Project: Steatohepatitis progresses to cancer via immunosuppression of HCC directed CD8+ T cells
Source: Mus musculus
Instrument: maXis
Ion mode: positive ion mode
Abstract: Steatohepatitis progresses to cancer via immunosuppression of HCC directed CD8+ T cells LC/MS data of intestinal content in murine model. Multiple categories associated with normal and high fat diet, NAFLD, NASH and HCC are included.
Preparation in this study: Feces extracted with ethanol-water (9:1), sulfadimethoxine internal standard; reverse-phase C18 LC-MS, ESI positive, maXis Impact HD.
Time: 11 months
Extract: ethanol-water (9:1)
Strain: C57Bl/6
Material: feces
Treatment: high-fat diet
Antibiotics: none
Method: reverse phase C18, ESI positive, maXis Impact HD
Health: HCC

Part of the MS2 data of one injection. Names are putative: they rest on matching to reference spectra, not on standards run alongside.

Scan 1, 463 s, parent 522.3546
86.0953: 2
104.1065: 18 <C5H14NO+>
124.9998: 7 <C2H6O4P+>
184.0734: 75 <C5H15NO4P+>
185.0770: 4
339.2878: 5 <C21H39O3+>
504.3403: 4
522.3550: 100 <C26H53NO7P+ (precursor)>
-> Fragments are those of a lysophosphatidylcholine. Mass fits LPC 18:1, C26H52NO7P, as [M+H]+.

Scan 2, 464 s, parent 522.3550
86.0955: 1
104.1068: 14 <C5H14NO+>
124.9998: 4 <C2H6O4P+>
184.0735: 45 <C5H15NO4P+>
185.0753: 2
258.1106: 1
339.2894: 2 <C21H39O3+>
504.3444: 3 <C26H51NO6P+ loss of H2O>
522.3552: 100 <C26H53NO7P+ (precursor)>
-> LPC 18:1, C26H52NO7P, [M+H]+; lysophosphatidylcholine by its class-specific fragments. The chain is known only by its carbons and double bonds.

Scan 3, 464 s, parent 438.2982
88.0434: 1
98.9839: 1 <H4O4P+>
142.0277: 1
155.0102: 6 <C3H8O5P+>
198.0518: 2 <C5H13NO5P+>
266.2842: 45 <C18H36N+>
267.2884: 8
284.2947: 11 <C18H38NO+>
285.2959: 2
364.2603: 4 <C18H39NO4P+ loss of C3H6O2>
365.2643: 1
395.2520: 3
420.2863: 8 <C21H43NO5P+ loss of H2O>
438.2979: 100 <C21H45NO6P+ (precursor)>
-> C21H44NO6P, [M+H]+: LPE O-16:1 or an isomer (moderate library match).

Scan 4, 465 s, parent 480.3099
104.1068: 66 <C5H14NO+>
105.1102: 3
124.9998: 20 <C2H6O4P+>
166.0622: 4 <C5H13NO3P+>
181.0250: 12 <C5H10O5P+>
184.0729: 49 <C5H15NO4P+>
216.0669: 3
240.1004: 16
308.3000: 8
313.2750: 9
339.2892: 100 <C21H39O3+>
340.2908: 8
419.2591: 5
462.3016: 14
-> Ion formula C23H47NO7P+; adduct and structure open. Confidence 1.00.

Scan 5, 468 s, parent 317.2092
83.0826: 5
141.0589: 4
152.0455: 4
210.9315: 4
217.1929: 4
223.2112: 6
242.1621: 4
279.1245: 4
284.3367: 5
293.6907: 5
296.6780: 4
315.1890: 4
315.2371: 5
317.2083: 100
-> Not annotated.

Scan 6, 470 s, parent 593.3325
122.0596: 7 <C7H8NO+>
158.0797: 6
180.1013: 29 <C10H14NO2+>
273.1613: 4
301.1545: 100 <C17H21N2O3+>
302.1559: 24
303.1684: 13
305.1891: 7 <C22H25O+>
542.3224: 13
573.4510: 4
590.4512: 9
591.3181: 10
591.3810: 8
593.3324: 22 <C33H45N4O6+ (precursor)>
-> C33H45N4O6+; most likely C33H44N4O6 as [M+H]+. No structure assigned. Confidence 0.92.
Structure candidates for C33H44N4O6 [M+H]+, most likely first: Urobilinogen, CCC1=C(C)C(Cc2[nH]c(Cc3[nH]c(CC4NC(=O)C(C)=C4CC)c(C)c3CCC(=O)O)c(CCC(=O)O)c2C)NC1=O, p=0.45; other, p=0.55

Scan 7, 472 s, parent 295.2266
79.0551: 9 <C6H7+>
91.0528: 12
99.0809: 11 <C6H11O+>
121.1043: 11
151.1129: 29
161.1316: 8 <C12H17+>
165.1282: 6 <C11H17O+>
177.1292: 6
179.1455: 21
259.2104: 10
277.2163: 100 <C18H29O2+ loss of H2O>
278.2167: 16
279.2257: 13
295.2281: 23 <C18H31O3+ (precursor)>
-> Ion formula C18H31O3+; adduct and structure open. Confidence 1.00.

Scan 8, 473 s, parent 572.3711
86.0960: 5 <C5H12N+>
104.1071: 31 <C5H14NO+>
118.9222: 5
143.0896: 5
166.0626: 6 <C5H13NO3P+>
184.0744: 69
223.1457: 6 <C10H24O3P+>
276.0477: 5
277.2256: 6
534.3085: 5
554.3658: 10
570.3517: 8
570.4379: 6
572.3692: 100 <C30H55NO7P+ (precursor)>
-> lysophosphatidylcholine; LPC 22:4; C30H54NO7P; [M+H]+.

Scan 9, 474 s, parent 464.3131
155.0097: 3 <C3H8O5P+>
198.0545: 2
292.3000: 23 <C20H38N+>
293.3024: 6
310.3117: 9
311.3185: 2
327.2885: 11 <C20H39O3+>
390.2787: 2
421.2682: 1
423.2874: 2 <C21H44O6P+ loss of C2H3N>
446.3047: 3
448.3246: 2
450.2980: 2 <C22H45NO6P+ loss of CH2>
464.3119: 100 <C23H47NO6P+ (precursor)>
-> C23H47NO6P+; most likely C23H46NO6P as [M+H]+. No structure assigned. Likely class: Glycerophospholipids. Confidence 0.93.
Structure candidates for C23H46NO6P [M+H]+, most likely first: CCCCCC=CCC=CCCCCCCCCNCCOP(=O)(O)OCC(O)CO (in silico), p=0.14; other, p=0.86

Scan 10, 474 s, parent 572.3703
104.1075: 29 <C5H14NO+>
159.0791: 4
166.0585: 3
184.0739: 100 <C5H15NO4P+>
185.0781: 4
258.1022: 5
261.0730: 4
279.2231: 4
389.2986: 6
410.7727: 4
554.3599: 5 <C30H53NO6P+ loss of H2O>
570.3188: 4
570.3874: 5
572.3704: 100 <C30H55NO7P+ (precursor)>
-> Level 3: LPC 22:4 | C30H54NO7P | [M+H]+.

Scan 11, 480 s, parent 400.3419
81.0702: 2 <C6H9+>
83.0815: 1
84.0823: 1
85.0283: 21 <C4H5O2+>
135.1167: 2 <C10H15+>
144.1048: 2
215.1786: 2 <C16H23+>
239.2359: 2 <C16H31O+>
243.2097: 1
331.2131: 1
341.2697: 9 <C20H37O4+ loss of C3H9N>
385.3090: 4
385.3846: 1
400.3419: 100 <C23H46NO4+ (precursor)>
-> Ion formula C23H46NO4+; adduct and structure open. Confidence 1.00.

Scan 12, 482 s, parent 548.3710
104.1069: 15 <C5H14NO+>
125.0016: 5
184.0726: 66 <C5H15NO4P+>
185.0730: 5
258.1096: 4 <C8H21NO6P+>
365.3105: 5
399.3153: 4
527.0103: 3
529.3350: 3
530.3452: 3
545.3299: 6
546.3436: 6
546.4095: 5
548.3686: 100 <C28H55NO7P+ (precursor)>
-> [M+H]+ of LPC 20:2, C28H54NO7P (rule-based lipid annotation).

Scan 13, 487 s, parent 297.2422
91.0548: 11 <C7H7+>
99.0827: 12
127.1106: 18
135.1170: 11 <C10H15+>
147.1169: 27 <C11H15+>
148.1194: 13
151.1099: 17
165.1282: 15 <C11H17O+>
261.2218: 31 <C18H29O+ loss of 2 H2O>
277.2213: 21
278.2176: 36
279.2315: 100 <C18H31O2+ loss of H2O>
280.2340: 31
297.2413: 45 <C18H33O3+ (precursor)>
-> Ion formula C18H33O3+; adduct and structure open. Confidence 1.00.

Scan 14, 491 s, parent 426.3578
85.0284: 20 <C4H5O2+>
96.0167: 1
109.0998: 2
144.1013: 3 <C7H14NO2+>
180.0770: 1
265.2547: 2
269.1747: 2 <C15H25O4+>
306.1322: 1
309.2082: 1
343.1978: 1
352.2438: 2
367.2939: 3
410.3284: 2
426.3572: 100 <C25H48NO4+ (precursor)>
-> Ion formula C25H48NO4+; adduct and structure open. Confidence 0.98.

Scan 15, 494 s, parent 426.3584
85.0284: 18 <C4H5O2+>
86.0315: 1
121.1025: 1
135.1198: 1
144.1017: 2 <C7H14NO2+>
149.1316: 1 <C11H17+>
163.0144: 1
198.9722: 1
265.2534: 1 <C18H33O+>
268.1190: 1
299.2549: 1
367.2830: 2 <C22H39O4+ loss of C3H9N>
368.2917: 1
426.3575: 100 <C25H48NO4+ (precursor)>
-> CAR 18:1, C25H47NO4, [M+H]+; acylcarnitine by its class-specific fragments. Double-bond position and branching are not determined.

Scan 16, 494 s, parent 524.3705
86.0967: 3
106.0491: 3
124.9999: 5 <C2H6O4P+>
184.0736: 100 <C5H15NO4P+>
185.0758: 5
341.3054: 22 <C21H41O3+>
342.3107: 4
421.2667: 5
508.3016: 3
524.3693: 64 <C26H55NO7P+ (precursor)>
-> Ion formula C26H55NO7P+; adduct and structure open. Confidence 1.00.

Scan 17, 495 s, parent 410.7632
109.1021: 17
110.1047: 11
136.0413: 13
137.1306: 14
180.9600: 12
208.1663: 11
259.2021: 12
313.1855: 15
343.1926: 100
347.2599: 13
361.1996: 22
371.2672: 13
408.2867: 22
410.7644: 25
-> Not annotated.

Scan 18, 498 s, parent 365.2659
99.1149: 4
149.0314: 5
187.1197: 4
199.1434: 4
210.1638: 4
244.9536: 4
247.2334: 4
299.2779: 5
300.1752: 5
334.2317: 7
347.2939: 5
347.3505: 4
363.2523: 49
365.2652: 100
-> Unknown.

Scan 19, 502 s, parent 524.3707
86.0959: 2
88.0389: 3 <C3H6NO2+>
104.1067: 15 <C5H14NO+>
106.0495: 5 <C3H8NO3+>
124.9992: 4 <C2H6O4P+>
155.0092: 2
184.0733: 53 <C5H15NO4P+>
185.0766: 3
341.3040: 22 <C21H41O3+>
342.3090: 3
421.2707: 4 <C21H42O6P+>
506.3606: 4 <C26H53NO6P+ loss of H2O>
508.3004: 5
524.3702: 100 <C26H55NO7P+ (precursor)>
-> Level 3: LPC 18:0 | C26H54NO7P | [M+H]+. The spectrum gives chain length, not branching or attachment site.

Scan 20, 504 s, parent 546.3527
86.0947: 4
104.1067: 35 <C5H14NO+>
146.9815: 8 <C2H5NaO4P+>
341.3042: 12 <C21H41O3+>
342.3070: 2
461.2709: 2
487.2789: 73 <C23H45NaO7P+ loss of C3H9N>
488.2824: 17
489.2867: 4
524.3663: 2
543.3383: 7
543.8455: 5
544.3430: 3
546.3516: 100 <C26H54NNaO7P+ (precursor)>
-> LPC 18:0, C26H54NO7P, [M+Na]+ (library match).

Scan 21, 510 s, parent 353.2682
81.0692: 16 <C6H9+>
95.0851: 12 <C7H11+>
109.1005: 19 <C8H13+>
121.1008: 22 <C9H13+>
123.1162: 24 <C9H15+>
135.1165: 13 <C10H15+>
149.1325: 16 <C11H17+>
161.1325: 12 <C12H17+>
184.0735: 12 <C9H12O4+•>
243.2111: 25 <C18H27+>
261.2221: 100 <C18H29O+ loss of C3H8O3>
262.2249: 29
335.2606: 17
353.2680: 98 <C21H37O4+ (precursor)>
-> Ion formula C21H37O4+; adduct and structure open. Confidence 1.00.

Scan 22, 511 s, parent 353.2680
81.0687: 19
95.0843: 15
109.1008: 12 <C8H13+>
121.1003: 14 <C9H13+>
135.1171: 15 <C10H15+>
145.1006: 11 <C11H13+>
149.1329: 12 <C11H17+>
163.1484: 13 <C12H19+>
173.1312: 8
243.2105: 18 <C18H27+>
261.2216: 100 <C18H29O+ loss of C3H8O3>
262.2243: 20
335.2575: 11 <C21H35O3+ loss of H2O>
353.2681: 80 <C21H37O4+ (precursor)>
-> Ion formula C21H37O4+; adduct and structure open. Likely class: Fatty Acyls. Confidence 1.00.

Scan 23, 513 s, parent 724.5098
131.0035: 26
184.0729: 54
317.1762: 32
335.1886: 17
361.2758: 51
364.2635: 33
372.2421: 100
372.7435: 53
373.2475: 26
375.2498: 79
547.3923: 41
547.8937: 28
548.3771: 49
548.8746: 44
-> Unassigned.

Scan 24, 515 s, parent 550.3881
104.1061: 14 <C5H14NO+>
124.9960: 5
132.1056: 4
184.0743: 62
185.0777: 5
196.1081: 6
317.1767: 6
367.3191: 6 <C23H43O3+>
372.2423: 12
372.7411: 8
488.2786: 8
489.2876: 5
547.3542: 13
550.3845: 100 <C28H57NO7P+ (precursor)>
-> Lipid: LPC 20:1 (C28H56NO7P, [M+H]+). Double-bond position and branching are not determined.

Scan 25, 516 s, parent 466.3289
155.0098: 2 <C3H8O5P+>
198.0523: 1
294.3152: 28 <C20H40N+>
295.3185: 5
296.3253: 1
312.3245: 9
313.3307: 1
392.2917: 2 <C20H43NO4P+ loss of C3H6O2>
423.2868: 2 <C21H44O6P+ loss of C2H5N>
425.3064: 1
448.3177: 5 <C23H47NO5P+ loss of H2O>
449.3194: 1
450.3326: 1
466.3293: 100 <C23H49NO6P+ (precursor)>
-> C23H49NO6P+; most likely C23H48NO6P as [M+H]+. No structure assigned. Confidence 0.97.
Structure candidates for C23H48NO6P [M+H]+, most likely first: CCCCCCCCC=CCCCCCCCCNCCOP(=O)(O)OCC(O)CO (in silico), p=0.09; other, p=0.91

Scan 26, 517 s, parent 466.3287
142.0262: 2 <C2H9NO4P+>
155.0101: 2 <C3H8O5P+>
198.0519: 1 <C5H13NO5P+>
294.3157: 25 <C20H40N+>
295.3174: 5
312.3254: 8 <C20H42NO+>
313.3312: 2
392.2932: 3 <C20H43NO4P+ loss of C3H6O2>
393.2989: 1
423.2870: 2 <C21H44O6P+ loss of C2H5N>
425.2952: 1
448.3208: 3
466.3299: 100 <C23H49NO6P+ (precursor)>
-> C23H49NO6P+; most likely C23H48NO6P as [M+H]+. No structure assigned. Confidence 0.97.
Structure candidates for C23H48NO6P [M+H]+, most likely first: CCCCCCCCC=CCCCCCCCCNCCOP(=O)(O)OCC(O)CO (in silico), p=0.09; other, p=0.91

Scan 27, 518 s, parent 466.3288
142.0246: 1
155.0107: 2 <C3H8O5P+>
198.0533: 2 <C5H13NO5P+>
294.3156: 34 <C20H40N+>
295.3172: 6
312.3261: 8 <C20H42NO+>
313.3306: 1
392.2928: 3 <C20H43NO4P+ loss of C3H6O2>
393.3005: 1
423.2834: 3
448.3182: 4 <C23H47NO5P+ loss of H2O>
466.3282: 100 <C23H49NO6P+ (precursor)>
-> C23H49NO6P+; most likely C23H48NO6P as [M+H]+. No structure assigned. Likely class: Glycerophospholipids. Confidence 0.97.
Structure candidates for C23H48NO6P [M+H]+, most likely first: CCCCCCCCC=CCCCCCCCCNCCOP(=O)(O)OCC(O)CO (in silico), p=0.09; other, p=0.91

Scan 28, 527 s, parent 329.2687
81.0693: 16 <C6H9+>
83.0845: 12 <C6H11+>
95.0839: 16
109.0995: 12
121.1008: 25 <C9H13+>
123.1162: 14 <C9H15+>
135.1169: 26 <C10H15+>
219.2106: 40 <C16H27+>
220.2128: 12
237.2213: 100 <C16H29O+ loss of C3H8O3>
238.2233: 21
255.2320: 15 <C16H31O2+ loss of C3H6O2>
311.2575: 50 <C19H35O3+ loss of H2O>
329.2674: 31 <C19H37O4+ (precursor)>
-> Ion formula C19H37O4+; adduct and structure open. Confidence 1.00.

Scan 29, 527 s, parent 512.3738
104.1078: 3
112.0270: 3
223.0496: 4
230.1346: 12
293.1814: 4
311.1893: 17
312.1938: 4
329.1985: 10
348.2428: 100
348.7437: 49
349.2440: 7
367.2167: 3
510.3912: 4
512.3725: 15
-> Unknown.

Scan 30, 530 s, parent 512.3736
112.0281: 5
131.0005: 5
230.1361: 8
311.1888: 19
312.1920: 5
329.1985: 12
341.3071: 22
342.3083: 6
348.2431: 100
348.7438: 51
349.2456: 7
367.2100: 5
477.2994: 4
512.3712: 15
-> Unknown.

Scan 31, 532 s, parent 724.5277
121.1026: 17
184.0761: 71 <C12H10NO+>
266.2850: 15 <C18H36N+>
337.2122: 16 <C16H34O5P+>
343.1937: 14 <C24H25NO+•>
361.2748: 100 <C23H37O3+>
364.2600: 41 <C18H39NO4P+>
464.3061: 20 <C27H45O4P+•>
542.4878: 18
558.8832: 17
583.5112: 37
585.5184: 30
721.4710: 13
724.5280: 48 <C41H75NO7P+ (precursor)>
-> Ion formula C41H75NO7P+; adduct and structure open. Confidence 0.98.

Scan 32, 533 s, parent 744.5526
124.9983: 4
184.0729: 100 <C5H15NO4P+>
185.0780: 12
293.1783: 4
311.1917: 10
329.2015: 14
367.2118: 7
413.2190: 12
478.3297: 3
576.8778: 4
601.5181: 8 <C39H69O4+>
695.4751: 4
742.5267: 4
744.5576: 28 <C41H79NO8P+ (precursor)>
-> Ion formula C41H79NO8P+; adduct and structure open. Confidence 0.99.

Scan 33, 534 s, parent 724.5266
109.0997: 16
184.0848: 12
266.2897: 15
361.2744: 100 <C23H37O3+>
362.2736: 27
364.2632: 50 <C25H34NO+>
478.3271: 17 <C24H49NO6P+>
479.3335: 13
559.8795: 22
560.9000: 13
583.5050: 13
584.5140: 18 <C35H71NO3P+>
585.5276: 30
724.5270: 70 <C41H75NO7P+ (precursor)>
-> Ion formula C41H75NO7P+; adduct and structure open. Confidence 0.90.
